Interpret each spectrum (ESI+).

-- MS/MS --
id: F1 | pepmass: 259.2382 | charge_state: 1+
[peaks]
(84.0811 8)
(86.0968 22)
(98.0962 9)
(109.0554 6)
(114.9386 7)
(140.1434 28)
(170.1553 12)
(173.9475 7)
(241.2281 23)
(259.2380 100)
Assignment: C14H31N2O2+; most likely C14H30N2O2 as [M+H]+. No structure assigned. Estimated probability 0.85. RT = 134 s.
Assigned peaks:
- 259.2380 C14H31N2O2+ (precursor)
- 241.2281 C14H29N2O+
- 140.1434 C9H18N+
- 98.0962 C6H12N+
- 86.0968 C5H12N+
- 84.0811 C5H10N+

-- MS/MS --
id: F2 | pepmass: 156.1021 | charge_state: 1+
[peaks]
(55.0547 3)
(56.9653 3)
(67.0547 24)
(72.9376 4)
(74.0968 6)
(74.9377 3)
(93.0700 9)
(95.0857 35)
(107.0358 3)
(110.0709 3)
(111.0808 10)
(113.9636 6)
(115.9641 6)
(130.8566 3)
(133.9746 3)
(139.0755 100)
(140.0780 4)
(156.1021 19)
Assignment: Composition C8H14NO2+; not identified further. Estimated probability 0.99. RT = 121 s.
Assigned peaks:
- 156.1021 C8H14NO2+ (precursor)
- 139.0755 C8H11O2+
- 111.0808 C7H11O+
- 95.0857 C7H11+
- 93.0700 C7H9+
- 74.0968 C4H12N+
- 67.0547 C5H7+

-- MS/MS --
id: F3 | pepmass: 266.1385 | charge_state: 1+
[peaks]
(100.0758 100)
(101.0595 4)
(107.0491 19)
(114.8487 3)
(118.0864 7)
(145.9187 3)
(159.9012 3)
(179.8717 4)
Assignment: Composition C14H20NO4+; not identified further. Estimated probability 1.00. RT = 149 s.
Assigned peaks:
- 118.0864 C5H12NO2+
- 107.0491 C7H7O+
- 101.0595 C5H9O2+
- 100.0758 C5H10NO+

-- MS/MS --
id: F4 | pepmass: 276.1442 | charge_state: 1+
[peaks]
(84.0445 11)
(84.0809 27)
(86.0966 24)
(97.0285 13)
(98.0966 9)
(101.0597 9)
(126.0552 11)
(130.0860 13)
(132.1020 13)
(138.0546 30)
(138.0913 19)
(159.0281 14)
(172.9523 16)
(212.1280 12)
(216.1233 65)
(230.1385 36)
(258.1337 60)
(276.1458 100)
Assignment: Composition C12H22NO6+; not identified further. Estimated probability 1.00. RT = 24 s.
Assigned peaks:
- 276.1458 C12H22NO6+ (precursor)
- 258.1337 C12H20NO5+
- 230.1385 C11H20NO4+
- 216.1233 C10H18NO4+
- 212.1280 C11H18NO3+
- 159.0281 C6H7O5+
- 138.0913 C8H12NO+
- 138.0546 C7H8NO2+
- 132.1020 C6H14NO2+
- 130.0860 C6H12NO2+
- 126.0552 C6H8NO2+
- 101.0597 C5H9O2+
- 98.0966 C6H12N+
- 97.0285 C5H5O2+
- 86.0966 C5H12N+
- 84.0809 C5H10N+
- 84.0445 C4H6NO+
Chance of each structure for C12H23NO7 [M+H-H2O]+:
- 0.24 CC(C)CC(NC(C=O)C(O)C(O)C(O)CO)C(=O)O
- 0.06 CC(C)CC(NCC(=O)C(O)C(O)C(O)CO)C(=O)O
- 0.70 none of these

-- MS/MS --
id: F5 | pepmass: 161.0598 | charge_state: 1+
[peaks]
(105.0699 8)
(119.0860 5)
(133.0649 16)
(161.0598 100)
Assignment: Composition C10H9O2+; not identified further. Estimated probability 1.00. RT = 138 s.
Assigned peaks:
- 161.0598 C10H9O2+ (precursor)
- 133.0649 C9H9O+
- 105.0699 C8H9+

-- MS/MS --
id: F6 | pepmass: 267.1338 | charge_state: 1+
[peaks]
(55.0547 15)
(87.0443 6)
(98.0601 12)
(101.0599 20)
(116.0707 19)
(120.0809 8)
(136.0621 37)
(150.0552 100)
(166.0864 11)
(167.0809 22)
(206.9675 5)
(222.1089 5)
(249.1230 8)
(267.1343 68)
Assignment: Composition C13H19N2O4+; not identified further. This ion alone may not settle the call. Estimated probability 0.97. RT = 28 s.
Assigned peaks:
- 267.1343 C13H19N2O4+ (precursor)
- 249.1230 C13H17N2O3+
- 167.0809 C8H11N2O2+
- 166.0864 C9H12NO2+
- 150.0552 C8H8NO2+
- 120.0809 C8H10N+
- 116.0707 C5H10NO2+
- 101.0599 C5H9O2+
- 98.0601 C5H8NO+
- 87.0443 C4H7O2+
- 55.0547 C4H7+

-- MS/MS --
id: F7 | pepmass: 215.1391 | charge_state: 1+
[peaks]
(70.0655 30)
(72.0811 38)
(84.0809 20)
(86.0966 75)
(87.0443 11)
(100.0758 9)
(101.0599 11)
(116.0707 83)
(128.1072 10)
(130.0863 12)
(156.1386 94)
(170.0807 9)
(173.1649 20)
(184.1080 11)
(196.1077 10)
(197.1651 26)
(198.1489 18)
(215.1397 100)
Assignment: C10H19N2O3+; most likely C10H18N2O3 as [M+H]+. No structure assigned. Likely class: Carboxylic acids and derivatives. Estimated probability 0.97. RT = 26 s.
Assigned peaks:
- 215.1397 C10H19N2O3+ (precursor)
- 170.0807 C8H12NO3+
- 156.1386 C9H18NO+
- 130.0863 C6H12NO2+
- 128.1072 C7H14NO+
- 116.0707 C5H10NO2+
- 101.0599 C5H9O2+
- 100.0758 C5H10NO+
- 87.0443 C4H7O2+
- 86.0966 C5H12N+
- 84.0809 C5H10N+
- 72.0811 C4H10N+
- 70.0655 C4H8N+

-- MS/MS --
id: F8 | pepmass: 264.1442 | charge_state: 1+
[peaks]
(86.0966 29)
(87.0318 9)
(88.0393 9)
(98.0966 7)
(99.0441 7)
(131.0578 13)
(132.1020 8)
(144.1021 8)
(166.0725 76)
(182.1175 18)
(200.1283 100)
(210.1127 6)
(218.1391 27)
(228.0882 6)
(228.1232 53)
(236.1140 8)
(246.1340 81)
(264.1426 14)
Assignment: C11H22NO6+; most likely C11H21NO6 as [M+H]+. No structure assigned. Likely class: Carboxylic acids and derivatives. Estimated probability 0.95. RT = 23 s.
Assigned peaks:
- 264.1426 C11H22NO6+ (precursor)
- 246.1340 C11H20NO5+
- 236.1140 C9H18NO6+
- 228.1232 C11H18NO4+
- 218.1391 C10H20NO4+
- 210.1127 C11H16NO3+
- 200.1283 C10H18NO3+
- 182.1175 C10H16NO2+
- 144.1021 C7H14NO2+
- 132.1020 C6H14NO2+
- 99.0441 C5H7O2+
- 98.0966 C6H12N+
- 88.0393 C3H6NO2+
- 86.0966 C5H12N+
Chance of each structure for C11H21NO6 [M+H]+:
- 0.19 CC(C)CC(NCC(=O)C(O)C(O)CO)C(=O)O
- 0.06 CC(C)CC(NCC1(O)OCC(O)C1O)C(=O)O (in silico)
- 0.75 none of these

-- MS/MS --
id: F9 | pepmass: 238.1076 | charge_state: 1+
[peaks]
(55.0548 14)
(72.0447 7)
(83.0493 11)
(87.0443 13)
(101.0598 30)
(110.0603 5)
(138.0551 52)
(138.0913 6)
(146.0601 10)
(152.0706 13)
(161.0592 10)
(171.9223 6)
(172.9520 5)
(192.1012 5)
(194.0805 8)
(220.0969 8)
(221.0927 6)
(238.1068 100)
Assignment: C12H16NO4+; most likely C12H15NO4 as [M+H]+. No structure assigned. Estimated probability 0.81. RT = 24 s.
Assigned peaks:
- 238.1068 C12H16NO4+ (precursor)
- 220.0969 C12H14NO3+
- 194.0805 C10H12NO3+
- 192.1012 C11H14NO2+
- 161.0592 C10H9O2+
- 152.0706 C8H10NO2+
- 146.0601 C9H8NO+
- 138.0913 C8H12NO+
- 138.0551 C7H8NO2+
- 110.0603 C6H8NO+
- 101.0598 C5H9O2+
- 87.0443 C4H7O2+
- 83.0493 C5H7O+
- 72.0447 C3H6NO+
- 55.0548 C4H7+

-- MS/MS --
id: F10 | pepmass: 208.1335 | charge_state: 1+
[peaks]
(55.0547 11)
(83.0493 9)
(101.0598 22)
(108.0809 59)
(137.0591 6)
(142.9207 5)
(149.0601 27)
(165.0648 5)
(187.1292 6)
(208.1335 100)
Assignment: Composition C12H18NO2+; not identified further. Estimated probability 1.00. RT = 34 s.
Assigned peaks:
- 208.1335 C12H18NO2+ (precursor)
- 149.0601 C9H9O2+
- 137.0591 C8H9O2+
- 108.0809 C7H10N+
- 101.0598 C5H9O2+
- 83.0493 C5H7O+
- 55.0547 C4H7+

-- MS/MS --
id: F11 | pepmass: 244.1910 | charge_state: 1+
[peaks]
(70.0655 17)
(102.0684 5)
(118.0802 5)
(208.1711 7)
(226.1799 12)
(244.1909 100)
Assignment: Composition C13H26NO3+; not identified further. Estimated probability 0.97. RT = 147 s.
Assigned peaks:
- 244.1909 C13H26NO3+ (precursor)
- 226.1799 C13H24NO2+
- 70.0655 C4H8N+
Chance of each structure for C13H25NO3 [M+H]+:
- 0.07 CC1(CO)CN2CC(C)(CO)CC(CO)(C2)C1
- 0.04 CC(C)CCC1CN2CCC(O)C2C(O)C1O
- 0.89 none of these

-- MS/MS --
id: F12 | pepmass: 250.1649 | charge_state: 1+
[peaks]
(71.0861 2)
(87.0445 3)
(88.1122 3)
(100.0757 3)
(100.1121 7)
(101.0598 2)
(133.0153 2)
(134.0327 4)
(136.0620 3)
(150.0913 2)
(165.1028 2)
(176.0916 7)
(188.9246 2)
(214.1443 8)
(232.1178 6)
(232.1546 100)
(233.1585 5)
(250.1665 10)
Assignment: C11H24NO5+; most likely C11H23NO5 as [M+H]+. No structure assigned. Likely class: Organooxygen compounds. Estimated probability 0.96. RT = 27 s.
Assigned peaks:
- 250.1665 C11H24NO5+ (precursor)
- 232.1546 C11H22NO4+
- 214.1443 C11H20NO3+
- 176.0916 C7H14NO4+
- 100.1121 C6H14N+
Chance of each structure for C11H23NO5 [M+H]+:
- 0.09 3,4,5,6-tetrahydroxy-2-(pentylamino)hexanal, CCCCCNC(C=O)C(O)C(O)C(O)CO
- 0.04 CC(C)CCNCC1OC(O)(CO)C(O)C1O
- 0.03 CC(C)CCNC(C=O)C(O)C(O)C(O)CO (in silico)
- 0.84 none of these

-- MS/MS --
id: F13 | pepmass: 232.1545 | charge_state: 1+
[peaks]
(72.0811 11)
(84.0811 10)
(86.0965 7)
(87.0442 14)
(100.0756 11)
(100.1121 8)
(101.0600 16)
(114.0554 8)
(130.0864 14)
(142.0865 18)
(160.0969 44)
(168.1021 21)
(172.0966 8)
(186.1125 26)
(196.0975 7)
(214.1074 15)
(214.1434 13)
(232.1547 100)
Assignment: Composition C11H22NO4+; not identified further. Estimated probability 0.99. RT = 25 s.
Assigned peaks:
- 232.1547 C11H22NO4+ (precursor)
- 214.1434 C11H20NO3+
- 186.1125 C9H16NO3+
- 172.0966 C8H14NO3+
- 168.1021 C9H14NO2+
- 160.0969 C7H14NO3+
- 142.0865 C7H12NO2+
- 130.0864 C6H12NO2+
- 114.0554 C5H8NO2+
- 101.0600 C5H9O2+
- 100.1121 C6H14N+
- 100.0756 C5H10NO+
- 87.0442 C4H7O2+
- 86.0965 C5H12N+
- 84.0811 C5H10N+
- 72.0811 C4H10N+

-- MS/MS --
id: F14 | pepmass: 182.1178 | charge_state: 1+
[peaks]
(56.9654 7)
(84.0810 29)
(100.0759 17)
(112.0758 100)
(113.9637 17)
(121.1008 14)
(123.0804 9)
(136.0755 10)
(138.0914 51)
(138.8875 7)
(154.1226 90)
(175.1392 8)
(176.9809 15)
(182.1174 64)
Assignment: Composition C10H16NO2+; not identified further. Estimated probability 1.00. RT = 151 s.
Assigned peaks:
- 182.1174 C10H16NO2+ (precursor)
- 154.1226 C9H16NO+
- 138.0914 C8H12NO+
- 136.0755 C8H10NO+
- 123.0804 C8H11O+
- 121.1008 C9H13+
- 112.0758 C6H10NO+
- 100.0759 C5H10NO+
- 84.0810 C5H10N+
Chance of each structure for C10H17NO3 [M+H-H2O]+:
- 0.44 5-(2-oxopiperidin-1-yl)pentanoic acid, O=C(O)CCCCN1CCCCC1=O
- 0.56 none of these

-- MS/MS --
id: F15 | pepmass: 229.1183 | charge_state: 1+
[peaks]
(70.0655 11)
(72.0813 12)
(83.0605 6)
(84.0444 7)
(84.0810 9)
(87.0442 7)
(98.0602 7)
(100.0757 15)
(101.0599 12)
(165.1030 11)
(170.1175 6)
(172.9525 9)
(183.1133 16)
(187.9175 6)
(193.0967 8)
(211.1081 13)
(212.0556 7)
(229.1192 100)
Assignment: Composition C10H17N2O4+; not identified further. Likely class: Carboxylic acids and derivatives. Estimated probability 1.00. RT = 25 s.
Assigned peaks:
- 229.1192 C10H17N2O4+ (precursor)
- 211.1081 C10H15N2O3+
- 193.0967 C10H13N2O2+
- 183.1133 C9H15N2O2+
- 170.1175 C9H16NO2+
- 165.1030 C9H13N2O+
- 101.0599 C5H9O2+
- 100.0757 C5H10NO+
- 98.0602 C5H8NO+
- 87.0442 C4H7O2+
- 84.0810 C5H10N+
- 84.0444 C4H6NO+
- 83.0605 C4H7N2+
- 72.0813 C4H10N+
- 70.0655 C4H8N+

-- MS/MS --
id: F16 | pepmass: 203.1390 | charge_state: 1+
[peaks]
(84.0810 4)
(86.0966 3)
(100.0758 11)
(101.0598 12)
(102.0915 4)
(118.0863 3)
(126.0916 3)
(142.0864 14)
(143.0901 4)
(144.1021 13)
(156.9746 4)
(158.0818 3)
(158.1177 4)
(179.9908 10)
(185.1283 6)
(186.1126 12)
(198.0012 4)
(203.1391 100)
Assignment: Composition C9H19N2O3+; not identified further. Estimated probability 0.99. RT = 22 s.
Assigned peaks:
- 203.1391 C9H19N2O3+ (precursor)
- 186.1126 C9H16NO3+
- 185.1283 C9H17N2O2+
- 158.1177 C8H16NO2+
- 158.0818 C7H12NO3+
- 144.1021 C7H14NO2+
- 142.0864 C7H12NO2+
- 126.0916 C7H12NO+
- 118.0863 C5H12NO2+
- 102.0915 C5H12NO+
- 101.0598 C5H9O2+
- 100.0758 C5H10NO+
- 86.0966 C5H12N+
- 84.0810 C5H10N+

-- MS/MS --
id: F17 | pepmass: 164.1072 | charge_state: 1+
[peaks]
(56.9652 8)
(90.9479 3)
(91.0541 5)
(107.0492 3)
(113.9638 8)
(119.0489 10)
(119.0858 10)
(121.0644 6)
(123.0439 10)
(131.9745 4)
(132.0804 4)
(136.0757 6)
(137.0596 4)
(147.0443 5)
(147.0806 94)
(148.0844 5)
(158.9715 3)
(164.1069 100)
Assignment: Composition C10H14NO+; not identified further. Estimated probability 0.99. RT = 28 s.
Assigned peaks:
- 164.1069 C10H14NO+ (precursor)
- 147.0806 C10H11O+
- 136.0757 C8H10NO+
- 132.0804 C9H10N+
- 121.0644 C8H9O+
- 119.0858 C9H11+
- 119.0489 C8H7O+
- 91.0541 C7H7+

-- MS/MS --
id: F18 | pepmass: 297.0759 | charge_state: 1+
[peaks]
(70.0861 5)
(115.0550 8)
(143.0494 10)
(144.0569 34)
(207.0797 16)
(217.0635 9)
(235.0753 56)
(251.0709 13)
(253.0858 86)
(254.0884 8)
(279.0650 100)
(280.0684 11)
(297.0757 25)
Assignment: C17H13O5+; most likely C17H12O5 as [M+H]+. No structure assigned. Likely class: Naphthalenes. Estimated probability 0.99. RT = 133 s.
Assigned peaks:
- 297.0757 C17H13O5+ (precursor)
- 279.0650 C17H11O4+
- 253.0858 C16H13O3+
- 251.0709 C16H11O3+
- 235.0753 C16H11O2+
- 207.0797 C15H11O+
- 144.0569 C10H8O+•
- 143.0494 C10H7O+
- 115.0550 C9H7+

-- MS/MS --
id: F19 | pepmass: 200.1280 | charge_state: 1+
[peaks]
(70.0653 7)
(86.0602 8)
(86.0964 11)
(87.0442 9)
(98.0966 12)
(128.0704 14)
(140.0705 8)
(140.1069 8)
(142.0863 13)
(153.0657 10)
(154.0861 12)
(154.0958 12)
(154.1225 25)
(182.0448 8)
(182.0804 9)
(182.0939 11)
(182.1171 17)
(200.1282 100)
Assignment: Composition C10H18NO3+; not identified further. Estimated probability 0.99. RT = 24 s.
Assigned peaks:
- 200.1282 C10H18NO3+ (precursor)
- 182.1171 C10H16NO2+
- 182.0939 C10H14O3+•
- 154.1225 C9H16NO+
- 154.0861 C8H12NO2+
- 142.0863 C7H12NO2+
- 140.1069 C8H14NO+
- 140.0705 C7H10NO2+
- 128.0704 C6H10NO2+
- 98.0966 C6H12N+
- 87.0442 C4H7O2+
- 86.0964 C5H12N+
- 86.0602 C4H8NO+
- 70.0653 C4H8N+

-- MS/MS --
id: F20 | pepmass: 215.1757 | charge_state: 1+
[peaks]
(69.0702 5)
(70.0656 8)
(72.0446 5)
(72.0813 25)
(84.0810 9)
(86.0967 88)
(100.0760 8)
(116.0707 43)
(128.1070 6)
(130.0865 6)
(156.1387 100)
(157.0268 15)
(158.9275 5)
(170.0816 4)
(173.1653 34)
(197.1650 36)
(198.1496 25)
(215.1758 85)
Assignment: C11H23N2O2+; most likely C11H22N2O2 as [M+H]+. No structure assigned. Estimated probability 0.78. RT = 30 s.
Assigned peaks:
- 215.1758 C11H23N2O2+ (precursor)
- 198.1496 C11H20NO2+
- 197.1650 C11H21N2O+
- 173.1653 C9H21N2O+
- 156.1387 C9H18NO+
- 130.0865 C6H12NO2+
- 128.1070 C7H14NO+
- 116.0707 C5H10NO2+
- 100.0760 C5H10NO+
- 86.0967 C5H12N+
- 84.0810 C5H10N+
- 72.0813 C4H10N+
- 72.0446 C3H6NO+
- 70.0656 C4H8N+
- 69.0702 C5H9+

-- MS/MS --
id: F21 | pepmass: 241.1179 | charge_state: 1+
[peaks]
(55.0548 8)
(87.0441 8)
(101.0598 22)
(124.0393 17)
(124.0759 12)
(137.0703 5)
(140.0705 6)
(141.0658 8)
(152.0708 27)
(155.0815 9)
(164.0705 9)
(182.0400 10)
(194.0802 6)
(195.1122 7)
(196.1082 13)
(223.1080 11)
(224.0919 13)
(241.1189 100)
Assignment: Composition C11H17N2O4+; not identified further. Estimated probability 0.91. RT = 24 s.
Assigned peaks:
- 241.1189 C11H17N2O4+ (precursor)
- 224.0919 C11H14NO4+
- 223.1080 C11H15N2O3+
- 195.1122 C10H15N2O2+
- 164.0705 C9H10NO2+
- 155.0815 C7H11N2O2+
- 152.0708 C8H10NO2+
- 141.0658 C6H9N2O2+
- 140.0705 C7H10NO2+
- 137.0703 C7H9N2O+
- 124.0759 C7H10NO+
- 124.0393 C6H6NO2+
- 101.0598 C5H9O2+
- 87.0441 C4H7O2+
- 55.0548 C4H7+

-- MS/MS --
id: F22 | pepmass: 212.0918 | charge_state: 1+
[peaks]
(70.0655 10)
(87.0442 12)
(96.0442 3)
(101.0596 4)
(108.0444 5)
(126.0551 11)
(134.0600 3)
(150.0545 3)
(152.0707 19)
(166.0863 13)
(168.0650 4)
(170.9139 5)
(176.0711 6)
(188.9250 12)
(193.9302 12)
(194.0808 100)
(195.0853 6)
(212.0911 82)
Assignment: C10H14NO4+; most likely C10H13NO4 as [M+H]+. No structure assigned. Estimated probability 0.90. RT = 23 s.
Assigned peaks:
- 212.0911 C10H14NO4+ (precursor)
- 194.0808 C10H12NO3+
- 176.0711 C10H10NO2+
- 166.0863 C9H12NO2+
- 152.0707 C8H10NO2+
- 126.0551 C6H8NO2+
- 108.0444 C6H6NO+
- 87.0442 C4H7O2+
- 70.0655 C4H8N+
Chance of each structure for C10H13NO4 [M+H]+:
- 0.31 4-[2-formyl-5-(hydroxymethyl)pyrrol-1-yl]butanoic acid, O=Cc1ccc(CO)n1CCCC(=O)O
- 0.69 none of these

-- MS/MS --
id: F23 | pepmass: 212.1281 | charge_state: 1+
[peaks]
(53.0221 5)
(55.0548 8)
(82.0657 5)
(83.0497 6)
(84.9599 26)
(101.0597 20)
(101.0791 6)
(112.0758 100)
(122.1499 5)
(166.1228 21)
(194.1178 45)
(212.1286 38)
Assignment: Composition C11H18NO3+; not identified further. Estimated probability 1.00. RT = 134 s.
Assigned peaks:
- 212.1286 C11H18NO3+ (precursor)
- 194.1178 C11H16NO2+
- 166.1228 C10H16NO+
- 112.0758 C6H10NO+
- 101.0597 C5H9O2+
- 83.0497 C5H7O+
- 82.0657 C5H8N+
- 55.0548 C4H7+

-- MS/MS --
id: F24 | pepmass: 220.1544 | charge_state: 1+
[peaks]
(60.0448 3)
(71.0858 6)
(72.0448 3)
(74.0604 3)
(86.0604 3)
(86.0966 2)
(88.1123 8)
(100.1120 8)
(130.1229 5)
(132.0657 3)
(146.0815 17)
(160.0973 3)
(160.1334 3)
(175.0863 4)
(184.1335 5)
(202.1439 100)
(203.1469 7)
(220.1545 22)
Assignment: C10H22NO4+; most likely C10H21NO4 as [M+H]+. No structure assigned. Estimated probability 0.96. RT = 27 s.
Assigned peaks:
- 220.1545 C10H22NO4+ (precursor)
- 202.1439 C10H20NO3+
- 184.1335 C10H18NO2+
- 146.0815 C6H12NO3+
- 130.1229 C7H16NO+
- 100.1120 C6H14N+
- 88.1123 C5H14N+
- 71.0858 C5H11+

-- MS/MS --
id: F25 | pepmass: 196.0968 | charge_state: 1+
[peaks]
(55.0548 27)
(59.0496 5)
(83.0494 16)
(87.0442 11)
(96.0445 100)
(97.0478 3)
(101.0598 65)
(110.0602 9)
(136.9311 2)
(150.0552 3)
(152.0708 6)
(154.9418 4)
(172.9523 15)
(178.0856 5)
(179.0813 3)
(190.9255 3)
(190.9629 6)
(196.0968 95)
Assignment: Composition C10H14NO3+; not identified further. Estimated probability 0.99. RT = 22 s.
Assigned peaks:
- 196.0968 C10H14NO3+ (precursor)
- 178.0856 C10H12NO2+
- 152.0708 C8H10NO2+
- 110.0602 C6H8NO+
- 101.0598 C5H9O2+
- 96.0445 C5H6NO+
- 87.0442 C4H7O2+
- 83.0494 C5H7O+
- 59.0496 C3H7O+
- 55.0548 C4H7+

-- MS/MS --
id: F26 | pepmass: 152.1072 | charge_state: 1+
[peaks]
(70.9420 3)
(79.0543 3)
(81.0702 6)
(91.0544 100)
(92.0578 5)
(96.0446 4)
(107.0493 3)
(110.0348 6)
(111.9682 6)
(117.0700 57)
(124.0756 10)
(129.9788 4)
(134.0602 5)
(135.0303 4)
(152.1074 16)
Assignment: Composition C9H14NO+; not identified further. Likely class: Benzene and substituted derivatives. Estimated probability 1.00. RT = 35 s.
Assigned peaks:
- 152.1074 C9H14NO+ (precursor)
- 124.0756 C7H10NO+
- 117.0700 C9H9+
- 96.0446 C5H6NO+
- 91.0544 C7H7+
- 81.0702 C6H9+

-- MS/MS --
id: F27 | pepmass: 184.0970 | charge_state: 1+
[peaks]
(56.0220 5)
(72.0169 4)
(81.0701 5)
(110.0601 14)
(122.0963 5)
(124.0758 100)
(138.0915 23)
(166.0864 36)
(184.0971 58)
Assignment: C9H14NO3+; most likely C9H13NO3 as [M+H]+. No structure assigned. Estimated probability 0.90. RT = 141 s.
Assigned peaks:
- 184.0971 C9H14NO3+ (precursor)
- 166.0864 C9H12NO2+
- 138.0915 C8H12NO+
- 124.0758 C7H10NO+
- 122.0963 C8H12N+
- 110.0601 C6H8NO+
- 81.0701 C6H9+
Chance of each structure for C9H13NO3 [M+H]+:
- 0.07 CC1(C)OC(=O)C2C(=O)NCCC21
- 0.04 O=C(O)CC12CCCN1C(=O)CC2 (in silico)
- 0.89 none of these

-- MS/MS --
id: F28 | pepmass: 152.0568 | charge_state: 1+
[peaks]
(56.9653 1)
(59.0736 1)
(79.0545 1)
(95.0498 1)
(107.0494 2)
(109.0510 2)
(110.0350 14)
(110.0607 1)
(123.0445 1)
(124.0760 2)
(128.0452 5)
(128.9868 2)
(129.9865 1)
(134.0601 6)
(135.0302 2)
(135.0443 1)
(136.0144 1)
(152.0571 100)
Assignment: Composition C5H6N5O+; not identified further. Likely class: Imidazopyrimidines. Estimated probability 1.00. RT = 29 s.
Assigned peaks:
- 152.0571 C5H6N5O+ (precursor)
- 135.0302 C5H3N4O+
- 110.0350 C4H4N3O+
- 109.0510 C4H5N4+

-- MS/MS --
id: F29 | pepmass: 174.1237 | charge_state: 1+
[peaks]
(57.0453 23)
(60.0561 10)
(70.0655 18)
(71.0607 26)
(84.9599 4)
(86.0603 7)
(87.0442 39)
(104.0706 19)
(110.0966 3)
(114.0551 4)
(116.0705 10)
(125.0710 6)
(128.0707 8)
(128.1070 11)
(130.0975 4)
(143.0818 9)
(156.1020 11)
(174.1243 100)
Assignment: C7H16N3O2+; most likely C7H15N3O2 as [M+H]+. No structure assigned. Likely class: Carboxylic acids and derivatives. Estimated probability 0.92. RT = 23 s.
Assigned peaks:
- 174.1243 C7H16N3O2+ (precursor)
- 143.0818 C6H11N2O2+
- 130.0975 C5H12N3O+
- 128.0707 C6H10NO2+
- 125.0710 C6H9N2O+
- 116.0705 C5H10NO2+
- 114.0551 C5H8NO2+
- 104.0706 C4H10NO2+
- 87.0442 C4H7O2+
- 86.0603 C4H8NO+
- 71.0607 C3H7N2+
- 70.0655 C4H8N+
- 57.0453 C2H5N2+
Chance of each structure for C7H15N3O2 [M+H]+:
- 0.21 CN=C(NC)NCCCC(=O)O (in silico)
- 0.79 none of these

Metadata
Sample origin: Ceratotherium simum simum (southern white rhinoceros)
MS platform: Q Exactive
Study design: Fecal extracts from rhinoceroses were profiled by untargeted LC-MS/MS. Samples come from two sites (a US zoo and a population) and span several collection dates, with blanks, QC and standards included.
Extract: methanol-water (1:1)
Material: feces
Method: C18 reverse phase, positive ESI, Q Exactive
Sex: female
Health: healthy
Setting: zoo
Latitude and longitude as deposited: 32.88 N, 117.23 W
Data set: SD Zoo - Rhino fecal samples 2019
Tags: Rhino, fecal
